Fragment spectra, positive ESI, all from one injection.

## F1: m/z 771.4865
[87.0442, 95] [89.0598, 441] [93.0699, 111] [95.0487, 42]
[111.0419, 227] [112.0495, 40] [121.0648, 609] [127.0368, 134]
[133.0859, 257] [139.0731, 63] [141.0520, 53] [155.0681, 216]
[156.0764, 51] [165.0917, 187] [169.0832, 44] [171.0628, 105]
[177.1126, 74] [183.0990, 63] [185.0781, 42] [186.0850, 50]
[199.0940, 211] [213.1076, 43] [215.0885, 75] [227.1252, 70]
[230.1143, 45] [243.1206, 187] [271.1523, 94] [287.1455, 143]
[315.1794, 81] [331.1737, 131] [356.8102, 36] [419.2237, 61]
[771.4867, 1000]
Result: Ion C39H72NaO13+, likely [M+Na]+ of C39H72O13; structure open. Class: Phenol ethers. Confidence 0.94. Retention 6.8 min.
Peak formulas, by exact mass: 771.4867 C39H72NaO13+ (precursor); 315.1794 C16H27O6+; 287.1455 C12H24NaO6+; 271.1523 C12H24NaO5+; 243.1206 C10H20NaO5+; 227.1252 C10H20NaO4+; 215.0885 C8H16NaO5+; 199.0940 C8H16NaO4+; 185.0781 C7H14NaO4+; 183.0990 C8H16NaO3+; 177.1126 C8H17O4+; 171.0628 C6H12NaO4+; 169.0832 C7H14NaO3+; 165.0917 C10H13O2+; 155.0681 C6H12NaO3+; 141.0520 C5H10NaO3+; 139.0731 C6H12NaO2+; 133.0859 C6H13O3+; 127.0368 C4H8NaO3+; 121.0648 C8H9O+; 111.0419 C4H8NaO2+; 95.0487 C6H7O+; 93.0699 C7H9+; 89.0598 C4H9O2+; 87.0442 C4H7O2+
Chance of each structure for C39H72O13 [M+Na]+: CCCCCCCCCc1ccc(OCCOCCOCCOCCOCCOCCOCCOCCOCCOCCOCCOCCO)cc1 (0.17); CCCCCCCCCOCCOCCOCCOCCOCCOCCOCCOCCOCCOCCOCCOCCOc1ccccc1 (in silico) (0.07); CCCCC(CCCC)c1ccc(OCCOCCOCCOCCOCCOCCOCCOCCOCCOCCOCCOCCO)cc1 (0.03); something else (0.73)

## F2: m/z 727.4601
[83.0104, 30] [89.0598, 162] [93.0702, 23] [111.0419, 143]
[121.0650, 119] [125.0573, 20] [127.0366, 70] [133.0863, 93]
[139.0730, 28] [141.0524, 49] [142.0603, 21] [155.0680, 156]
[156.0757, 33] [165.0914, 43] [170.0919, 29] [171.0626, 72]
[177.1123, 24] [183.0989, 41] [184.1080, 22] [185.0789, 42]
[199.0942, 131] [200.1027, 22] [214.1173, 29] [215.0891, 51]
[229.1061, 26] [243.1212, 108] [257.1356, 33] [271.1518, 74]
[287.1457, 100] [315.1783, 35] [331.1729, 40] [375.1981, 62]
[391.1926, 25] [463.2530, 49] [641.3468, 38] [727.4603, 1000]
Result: Ion C37H68NaO12+, likely [M+Na]+ of C37H68O12; structure open. Confidence 0.90. Retention 6.8 min.
Peak formulas, by exact mass: 727.4603 C37H68NaO12+ (precursor); 463.2530 C22H39O10+; 391.1926 C16H32NaO9+; 375.1981 C16H32NaO8+; 331.1729 C14H28NaO7+; 315.1783 C14H28NaO6+; 287.1457 C12H24NaO6+; 271.1518 C12H24NaO5+; 257.1356 C11H22NaO5+; 243.1212 C10H20NaO5+; 229.1061 C11H17O5+; 215.0891 C8H16NaO5+; 199.0942 C8H16NaO4+; 185.0789 C7H14NaO4+; 183.0989 C8H16NaO3+; 177.1123 C8H17O4+; 171.0626 C6H12NaO4+; 165.0914 C10H13O2+; 155.0680 C6H12NaO3+; 141.0524 C5H10NaO3+; 139.0730 C6H12NaO2+; 133.0863 C6H13O3+; 127.0366 C4H8NaO3+; 125.0573 C5H10NaO2+; 121.0650 C8H9O+; 111.0419 C4H8NaO2+; 93.0702 C7H9+; 89.0598 C4H9O2+; 83.0104 C2H4NaO2+
Chance of each structure for C37H68O12 [M+Na]+: CCCCCCC(C)(C)c1ccc(OCCOCCOCCOCCOCCOCCOCCOCCOCCOCCOCCO)cc1 (0.11); CCCCCCCCCc1ccc(OCCOCCOCCOCCOCCOCCOCCOCCOCCOCCOCCO)cc1 (0.11); something else (0.78)

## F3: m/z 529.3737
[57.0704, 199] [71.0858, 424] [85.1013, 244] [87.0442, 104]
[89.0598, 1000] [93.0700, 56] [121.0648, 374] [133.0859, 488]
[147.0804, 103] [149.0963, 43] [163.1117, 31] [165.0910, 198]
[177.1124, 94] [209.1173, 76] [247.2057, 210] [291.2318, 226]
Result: Ion C29H53O8+, likely [M+H]+ of C29H52O8; structure open. Class: Phenol ethers. Confidence 0.98. Retention 6.9 min.
Peak formulas, by exact mass: 291.2318 C19H31O2+; 247.2057 C17H27O+; 209.1173 C12H17O3+; 165.0910 C10H13O2+; 149.0963 C10H13O+; 147.0804 C10H11O+; 121.0648 C8H9O+; 93.0700 C7H9+; 87.0442 C4H7O2+; 85.1013 C6H13+; 71.0858 C5H11+; 57.0704 C4H9+
Chance of each structure for C29H52O8 [M+H]+: CCCCCCCCCc1ccc(OCCOCCOCCOCCOCCOCCOCCO)cc1 (0.43); CCCCCCC(C)(C)c1ccc(OCCOCCOCCOCCOCCOCCOCCO)cc1 (0.05); CCCCCCCCCc1ccccc1OCCOCCOCCOCCOCCOCCOCCO (0.03); something else (0.49)

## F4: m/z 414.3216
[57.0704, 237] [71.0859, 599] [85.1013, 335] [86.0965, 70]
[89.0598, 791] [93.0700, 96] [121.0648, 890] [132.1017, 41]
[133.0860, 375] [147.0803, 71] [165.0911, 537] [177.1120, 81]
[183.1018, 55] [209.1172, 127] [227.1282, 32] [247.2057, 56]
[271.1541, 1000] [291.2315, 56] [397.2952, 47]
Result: Ion formula C23H44NO5+; adduct and structure open. Confidence 1.00. Retention 6.9 min.
Peak formulas, by exact mass: 397.2952 C23H41O5+; 271.1541 C14H23O5+; 209.1172 C12H17O3+; 183.1018 C10H15O3+; 165.0911 C10H13O2+; 147.0803 C10H11O+; 121.0648 C8H9O+; 93.0700 C7H9+; 85.1013 C6H13+; 71.0859 C5H11+; 57.0704 C4H9+

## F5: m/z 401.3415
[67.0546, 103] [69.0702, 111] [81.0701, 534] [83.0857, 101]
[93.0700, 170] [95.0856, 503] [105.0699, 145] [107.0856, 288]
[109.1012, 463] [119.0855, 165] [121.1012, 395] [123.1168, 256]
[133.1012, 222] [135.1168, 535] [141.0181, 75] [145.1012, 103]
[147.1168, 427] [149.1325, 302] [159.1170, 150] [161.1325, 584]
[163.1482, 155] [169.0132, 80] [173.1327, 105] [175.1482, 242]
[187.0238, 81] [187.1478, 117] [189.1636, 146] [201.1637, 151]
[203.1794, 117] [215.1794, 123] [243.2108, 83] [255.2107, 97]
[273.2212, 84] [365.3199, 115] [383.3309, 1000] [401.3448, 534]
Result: Tentative: 24-oxocholesterol (LMST01010133) (C27H44O2, [M+H]+), CC(C)C(=O)CCC(C)C1CCC2C3CC=C4CC(O)CCC4(C)C3CCC12C, or a close isomer. Belongs to Steroids and steroid derivatives. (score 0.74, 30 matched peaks). Retention 7.1 min.
Peak formulas, by exact mass: 401.3448 C27H45O2+ (precursor); 383.3309 C27H43O+; 365.3199 C27H41+; 273.2212 C19H29O+; 255.2107 C19H27+; 215.1794 C16H23+; 203.1794 C15H23+; 201.1637 C15H21+; 189.1636 C14H21+; 187.1478 C14H19+; 175.1482 C13H19+; 173.1327 C13H17+; 163.1482 C12H19+; 161.1325 C12H17+; 159.1170 C12H15+; 149.1325 C11H17+; 147.1168 C11H15+; 145.1012 C11H13+; 135.1168 C10H15+; 133.1012 C10H13+; 123.1168 C9H15+; 121.1012 C9H13+; 119.0855 C9H11+; 109.1012 C8H13+; 107.0856 C8H11+; 105.0699 C8H9+; 95.0856 C7H11+; 93.0700 C7H9+; 81.0701 C6H9+; 69.0702 C5H9+

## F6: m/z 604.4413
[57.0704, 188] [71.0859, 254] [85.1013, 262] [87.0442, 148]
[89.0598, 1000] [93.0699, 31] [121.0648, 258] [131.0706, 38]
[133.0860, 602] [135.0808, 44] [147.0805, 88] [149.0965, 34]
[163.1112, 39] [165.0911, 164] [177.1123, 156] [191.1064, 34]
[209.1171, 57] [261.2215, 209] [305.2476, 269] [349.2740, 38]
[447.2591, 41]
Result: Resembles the [M+NH4]+ spectrum of Nonoxynol-9 (CCCCCCCCCc1ccc(OCCOCCOCCOCCOCCOCCOCCOCCOCCO)cc1, m/z 634.4525); the precursor differs by -CH2O. That gives C32H58O9 ([M+NH4]+). Retention 7.1 min.
Peak formulas, by exact mass: 305.2476 C20H33O2+; 261.2215 C18H29O+; 209.1171 C12H17O3+; 191.1064 C12H15O2+; 165.0911 C10H13O2+; 163.1112 C11H15O+; 149.0965 C10H13O+; 147.0805 C10H11O+; 135.0808 C9H11O+; 131.0706 C6H11O3+; 121.0648 C8H9O+; 93.0699 C7H9+; 87.0442 C4H7O2+; 85.1013 C6H13+; 71.0859 C5H11+; 57.0704 C4H9+

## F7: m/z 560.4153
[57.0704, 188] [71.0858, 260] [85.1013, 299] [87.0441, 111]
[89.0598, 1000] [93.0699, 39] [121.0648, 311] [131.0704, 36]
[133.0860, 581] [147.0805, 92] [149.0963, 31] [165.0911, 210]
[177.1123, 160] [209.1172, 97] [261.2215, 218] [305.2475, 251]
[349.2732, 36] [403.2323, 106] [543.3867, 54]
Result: Ion C30H58NO8+, likely [M+NH4]+ of C30H54O8; structure open. Confidence 0.99. Retention 7.2 min.
Peak formulas, by exact mass: 403.2323 C20H35O8+; 305.2475 C20H33O2+; 261.2215 C18H29O+; 209.1172 C12H17O3+; 165.0911 C10H13O2+; 147.0805 C10H11O+; 121.0648 C8H9O+; 87.0441 C4H7O2+; 85.1013 C6H13+; 71.0858 C5H11+; 57.0704 C4H9+

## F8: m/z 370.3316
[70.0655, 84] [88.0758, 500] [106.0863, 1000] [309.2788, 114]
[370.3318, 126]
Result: C22H43NO3, [M+H]+: FA 18:1 amide of diethanolamine or an isomer (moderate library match). Compound class: N-acyl amide. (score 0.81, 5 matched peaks). Retention 7.3 min.
Peak formulas, by exact mass: 370.3318 C22H44NO3+ (precursor); 309.2788 C20H37O2+; 106.0863 C4H12NO2+; 88.0758 C4H10NO+; 70.0655 C4H8N+

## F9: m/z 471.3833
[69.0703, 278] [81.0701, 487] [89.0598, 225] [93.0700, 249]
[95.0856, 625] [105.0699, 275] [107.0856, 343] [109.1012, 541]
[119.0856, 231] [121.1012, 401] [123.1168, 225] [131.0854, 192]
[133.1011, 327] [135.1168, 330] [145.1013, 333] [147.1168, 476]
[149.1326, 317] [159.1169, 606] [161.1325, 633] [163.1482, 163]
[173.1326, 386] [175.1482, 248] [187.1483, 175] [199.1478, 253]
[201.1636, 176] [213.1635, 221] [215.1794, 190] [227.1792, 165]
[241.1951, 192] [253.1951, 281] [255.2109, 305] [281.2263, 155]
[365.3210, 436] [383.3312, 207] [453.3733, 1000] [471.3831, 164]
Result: Ion formula C31H51O3+; adduct and structure open. Class: Steroids and steroid derivatives. Confidence 0.99. Retention 7.4 min.
Peak formulas, by exact mass: 471.3831 C31H51O3+ (precursor); 453.3733 C31H49O2+; 383.3312 C27H43O+; 365.3210 C27H41+; 281.2263 C21H29+; 255.2109 C19H27+; 253.1951 C19H25+; 241.1951 C18H25+; 227.1792 C17H23+; 215.1794 C16H23+; 213.1635 C16H21+; 201.1636 C15H21+; 199.1478 C15H19+; 187.1483 C14H19+; 175.1482 C13H19+; 173.1326 C13H17+; 163.1482 C12H19+; 161.1325 C12H17+; 159.1169 C12H15+; 149.1326 C11H17+; 147.1168 C11H15+; 145.1013 C11H13+; 135.1168 C10H15+; 133.1011 C10H13+; 131.0854 C10H11+; 123.1168 C9H15+; 121.1012 C9H13+; 119.0856 C9H11+; 109.1012 C8H13+; 107.0856 C8H11+; 105.0699 C8H9+; 95.0856 C7H11+; 93.0700 C7H9+; 81.0701 C6H9+; 69.0703 C5H9+

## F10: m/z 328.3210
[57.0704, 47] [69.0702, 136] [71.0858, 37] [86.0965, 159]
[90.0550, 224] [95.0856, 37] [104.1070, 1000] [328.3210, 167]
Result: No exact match. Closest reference: Pentadecanoyl Ethanolamide, CCCCCCCCCCCCCCC(=O)NCCO ([M+H]+ 286.2741), shifted by +42.0470 (+C3H6). Likely C20H41NO2, observed as [M+H]+. Likely change: C3H6 more (longer chain). Treat the relationship as a lead only. Retention 7.5 min.
Peak formulas, by exact mass: 328.3210 C20H42NO2+ (precursor); 104.1070 C5H14NO+; 95.0856 C7H11+; 71.0858 C5H11+; 69.0702 C5H9+; 57.0704 C4H9+

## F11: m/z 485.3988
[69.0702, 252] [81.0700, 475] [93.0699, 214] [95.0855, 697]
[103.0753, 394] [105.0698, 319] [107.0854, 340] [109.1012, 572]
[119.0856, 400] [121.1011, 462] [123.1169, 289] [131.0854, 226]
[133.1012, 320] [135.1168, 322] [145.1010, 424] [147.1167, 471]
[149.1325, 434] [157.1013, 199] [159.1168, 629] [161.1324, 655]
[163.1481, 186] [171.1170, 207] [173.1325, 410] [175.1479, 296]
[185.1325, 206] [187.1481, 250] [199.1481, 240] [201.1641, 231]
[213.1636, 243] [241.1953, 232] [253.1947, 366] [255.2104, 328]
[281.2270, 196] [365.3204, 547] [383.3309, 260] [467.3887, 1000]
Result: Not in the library, but it fragments like 22-Hydoxy-2-hopen-1-one (CC(C)(O)C1CCC2(C)C1CCC1(C)C2CCC2C3(C)C(=O)C=CC(C)(C)C3CCC21C) offset by +44.0262 = +C2H4O. Ion C32H53O3+, neutral C32H52O3. The scaffold is a hypothesis. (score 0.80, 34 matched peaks). Retention 7.7 min.
Peak formulas, by exact mass: 467.3887 C32H51O2+; 365.3204 C27H41+; 213.1636 C16H21+; 201.1641 C15H21+; 199.1481 C15H19+; 187.1481 C14H19+; 175.1479 C13H19+; 173.1325 C13H17+; 171.1170 C13H15+; 163.1481 C12H19+; 161.1324 C12H17+; 159.1168 C12H15+; 149.1325 C11H17+; 147.1167 C11H15+; 145.1010 C11H13+; 135.1168 C10H15+; 133.1012 C10H13+; 123.1169 C9H15+; 121.1011 C9H13+; 119.0856 C9H11+; 109.1012 C8H13+; 107.0854 C8H11+; 105.0698 C8H9+; 103.0753 C5H11O2+; 95.0855 C7H11+; 93.0699 C7H9+; 81.0700 C6H9+; 69.0702 C5H9+

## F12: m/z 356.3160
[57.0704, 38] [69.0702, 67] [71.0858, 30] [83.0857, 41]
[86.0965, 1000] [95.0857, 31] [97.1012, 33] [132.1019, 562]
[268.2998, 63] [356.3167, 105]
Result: Ion C21H42NO3+, likely [M+H]+ of C21H41NO3; structure open. Class: Carboxylic acids and derivatives. Confidence 0.97. Retention 7.7 min.
Peak formulas, by exact mass: 356.3167 C21H42NO3+ (precursor); 268.2998 C18H38N+; 132.1019 C6H14NO2+; 86.0965 C5H12N+; 83.0857 C6H11+; 69.0702 C5H9+
Chance of each structure for C21H41NO3 [M+H]+: 4-methyl-2-(pentadecanoylamino)pentanoic acid, CCCCCCCCCCCCCCC(=O)NC(CC(C)C)C(=O)O (in silico) (0.09); 3-methyl-2-(pentadecanoylamino)pentanoic acid, CCCCCCCCCCCCCCC(=O)NC(C(=O)O)C(C)CC (0.05); something else (0.86)

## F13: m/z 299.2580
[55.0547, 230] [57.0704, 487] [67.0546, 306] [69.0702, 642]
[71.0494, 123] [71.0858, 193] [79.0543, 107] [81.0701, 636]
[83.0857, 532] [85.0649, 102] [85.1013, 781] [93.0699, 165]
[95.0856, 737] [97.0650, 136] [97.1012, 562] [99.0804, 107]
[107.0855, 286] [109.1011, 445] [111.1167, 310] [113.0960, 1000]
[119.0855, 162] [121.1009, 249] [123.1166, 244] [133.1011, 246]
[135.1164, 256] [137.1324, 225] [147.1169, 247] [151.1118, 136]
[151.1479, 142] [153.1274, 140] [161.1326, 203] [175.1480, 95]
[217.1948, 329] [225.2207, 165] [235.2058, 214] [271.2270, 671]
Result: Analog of FA 18:1; mass difference +15.9949, +O. Ion C18H35O3+, neutral C18H34O3. The scaffold is a hypothesis. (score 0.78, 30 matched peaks). Retention 7.8 min.
Peak formulas, by exact mass: 235.2058 C16H27O+; 153.1274 C10H17O+; 151.1479 C11H19+; 151.1118 C10H15O+; 147.1169 C11H15+; 137.1324 C10H17+; 135.1164 C10H15+; 133.1011 C10H13+; 123.1166 C9H15+; 121.1009 C9H13+; 119.0855 C9H11+; 113.0960 C7H13O+; 111.1167 C8H15+; 109.1011 C8H13+; 107.0855 C8H11+; 99.0804 C6H11O+; 97.1012 C7H13+; 97.0650 C6H9O+; 95.0856 C7H11+; 93.0699 C7H9+; 85.1013 C6H13+; 85.0649 C5H9O+; 83.0857 C6H11+; 81.0701 C6H9+; 79.0543 C6H7+; 71.0858 C5H11+; 71.0494 C4H7O+; 69.0702 C5H9+; 67.0546 C5H7+; 57.0704 C4H9+; 55.0547 C4H7+

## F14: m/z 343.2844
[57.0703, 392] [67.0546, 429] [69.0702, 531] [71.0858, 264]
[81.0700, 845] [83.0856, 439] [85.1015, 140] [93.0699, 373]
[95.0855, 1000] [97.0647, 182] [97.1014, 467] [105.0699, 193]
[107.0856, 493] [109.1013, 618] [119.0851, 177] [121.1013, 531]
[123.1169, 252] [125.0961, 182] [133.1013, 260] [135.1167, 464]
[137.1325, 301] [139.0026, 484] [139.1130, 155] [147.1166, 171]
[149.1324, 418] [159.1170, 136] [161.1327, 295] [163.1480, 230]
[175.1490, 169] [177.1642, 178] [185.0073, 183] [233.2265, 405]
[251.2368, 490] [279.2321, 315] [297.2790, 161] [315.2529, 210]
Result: Ion C20H39O4+, likely [M+H]+ of C20H38O4; structure open. Confidence 0.93. Retention 7.9 min.
Peak formulas, by exact mass: 315.2529 C18H35O4+; 297.2790 C19H37O2+; 279.2321 C18H31O2+; 251.2368 C17H31O+; 233.2265 C17H29+; 177.1642 C13H21+; 175.1490 C13H19+; 163.1480 C12H19+; 161.1327 C12H17+; 159.1170 C12H15+; 149.1324 C11H17+; 147.1166 C11H15+; 137.1325 C10H17+; 135.1167 C10H15+; 133.1013 C10H13+; 125.0961 C8H13O+; 123.1169 C9H15+; 121.1013 C9H13+; 119.0851 C9H11+; 109.1013 C8H13+; 107.0856 C8H11+; 105.0699 C8H9+; 97.1014 C7H13+; 97.0647 C6H9O+; 95.0855 C7H11+; 93.0699 C7H9+; 85.1015 C6H13+; 83.0856 C6H11+; 81.0700 C6H9+; 71.0858 C5H11+; 69.0702 C5H9+; 67.0546 C5H7+; 57.0703 C4H9+

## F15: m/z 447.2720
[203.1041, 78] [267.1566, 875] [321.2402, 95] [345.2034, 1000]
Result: Ion C24H40NaO6+, likely [M+Na]+ of C24H40O6; structure open. Confidence 0.93. Retention 8.0 min.
Peak formulas, by exact mass: 345.2034 C19H30NaO4+; 321.2402 C18H34NaO3+; 267.1566 C13H24NaO4+; 203.1041 C11H16NaO2+
Chance of each structure for C24H40O6 [M+Na]+: CCC(C)C(=O)OC1CC(C)CC2C=CC(C)C(CCC(O)CC(O)CC(=O)O)C21 (0.14); C=CC(C)C(CCC(O)CC(O)CC(=O)O)C1C(C)=CCCC1OC(=O)C(C)CC (0.06); CCC(C)C(=O)OC1CCCC2C=CC(C)C(CCC(O)CC(O)CC(=O)OC)C21 (0.05); CCC(C)C(=O)OC1CC(C)(C)OC2CCC(C)C(CCC3CC(O)CC(=O)O3)C12 (0.04); CC(C)(C)C(=O)OCC1(CO)CC(=CCCCCCCCOC2CCCC2)C(=O)O1 (0.03); something else (0.68)

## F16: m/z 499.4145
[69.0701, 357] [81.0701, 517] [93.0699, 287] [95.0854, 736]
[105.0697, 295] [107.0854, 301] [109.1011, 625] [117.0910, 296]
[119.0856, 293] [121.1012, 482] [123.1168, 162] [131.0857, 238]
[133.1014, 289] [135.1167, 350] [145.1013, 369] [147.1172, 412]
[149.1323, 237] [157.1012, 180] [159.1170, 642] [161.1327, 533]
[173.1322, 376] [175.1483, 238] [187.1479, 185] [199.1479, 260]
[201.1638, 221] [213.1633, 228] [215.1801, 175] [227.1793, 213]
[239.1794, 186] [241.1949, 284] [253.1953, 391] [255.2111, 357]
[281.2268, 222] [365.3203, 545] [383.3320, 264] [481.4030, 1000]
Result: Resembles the [M+H]+ spectrum of Dehydroeburicoic acid (C=C(CCC(C(=O)O)C1CCC2(C)C3=CCC4C(C)(CCC(O)C4(C)C)C3=CCC12C)C(C)C, m/z 469.3676); the precursor differs by +C2H6. That gives C33H54O3 ([M+H]+). The formula is firmer than the structure. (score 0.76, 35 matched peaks). Retention 8.1 min.
Peak formulas, by exact mass: 481.4030 C33H53O2+; 255.2111 C19H27+; 253.1953 C19H25+; 241.1949 C18H25+; 239.1794 C18H23+; 227.1793 C17H23+; 215.1801 C16H23+; 213.1633 C16H21+; 201.1638 C15H21+; 199.1479 C15H19+; 187.1479 C14H19+; 175.1483 C13H19+; 173.1322 C13H17+; 161.1327 C12H17+; 159.1170 C12H15+; 157.1012 C12H13+; 149.1323 C11H17+; 147.1172 C11H15+; 145.1013 C11H13+; 135.1167 C10H15+; 133.1014 C10H13+; 131.0857 C10H11+; 123.1168 C9H15+; 121.1012 C9H13+; 119.0856 C9H11+; 109.1011 C8H13+; 107.0854 C8H11+; 105.0697 C8H9+; 95.0854 C7H11+; 93.0699 C7H9+; 81.0701 C6H9+; 69.0701 C5H9+

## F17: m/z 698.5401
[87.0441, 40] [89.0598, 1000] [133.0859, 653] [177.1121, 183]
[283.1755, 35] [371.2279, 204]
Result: Ion C36H76NO11+, likely [M+NH4]+ of C36H72O11; structure open. Confidence 0.90. Retention 8.2 min.
Peak formulas, by exact mass: 371.2279 C16H35O9+; 177.1121 C8H17O4+; 133.0859 C6H13O3+; 89.0598 C4H9O2+

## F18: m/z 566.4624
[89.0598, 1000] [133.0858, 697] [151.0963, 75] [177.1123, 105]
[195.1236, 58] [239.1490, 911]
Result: Ion C30H64NO8+, likely [M+NH4]+ of C30H60O8; structure open. Confidence 0.88. Retention 8.2 min.
Peak formulas, by exact mass: 239.1490 C10H23O6+; 195.1236 C8H19O5+; 151.0963 C6H15O4+

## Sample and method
Source given for the study: environmental samples
Instrument: Q Exactive
Method: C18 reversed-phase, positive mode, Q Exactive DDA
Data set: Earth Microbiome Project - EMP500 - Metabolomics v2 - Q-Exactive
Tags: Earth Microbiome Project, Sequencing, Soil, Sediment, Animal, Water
